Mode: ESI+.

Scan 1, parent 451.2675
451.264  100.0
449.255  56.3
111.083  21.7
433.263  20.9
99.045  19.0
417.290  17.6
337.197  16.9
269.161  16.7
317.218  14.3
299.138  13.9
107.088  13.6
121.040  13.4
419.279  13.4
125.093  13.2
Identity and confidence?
Unknown. Retention 5.1 min.

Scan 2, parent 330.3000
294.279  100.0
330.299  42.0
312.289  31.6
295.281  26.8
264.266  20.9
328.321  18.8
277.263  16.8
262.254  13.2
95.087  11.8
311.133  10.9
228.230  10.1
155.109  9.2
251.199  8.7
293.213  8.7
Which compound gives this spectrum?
The ion is C19H40NO3+. Estimated probability 0.94. Retention 5.3 min.
Peak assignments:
- 330.299 C19H40NO3+ (precursor)
- 312.289 C19H38NO2+ (H2O lost)
- 294.279 C19H36NO+ (2 H2O lost)
- 262.254 C18H32N+ (CH8O3 lost)

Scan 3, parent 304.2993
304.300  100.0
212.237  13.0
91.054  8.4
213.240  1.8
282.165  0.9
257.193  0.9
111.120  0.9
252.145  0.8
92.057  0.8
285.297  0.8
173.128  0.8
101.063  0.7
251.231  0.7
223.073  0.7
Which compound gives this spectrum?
The ion is C21H38N+. Class: Benzene and substituted derivatives. Estimated probability 0.99. Retention 5.9 min.
Peak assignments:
- 304.300 C21H38N+ (precursor)
- 212.237 C14H30N+ (C7H8 lost)
- 91.054 C7H7+

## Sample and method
Organism: Homo sapiens
MS platform: maXis
Preparation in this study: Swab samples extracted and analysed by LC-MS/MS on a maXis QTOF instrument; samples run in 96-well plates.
Sample: material: skin of right hand
Title: Amazon skin and environmental samples
Keywords: Amazon, skin, environment
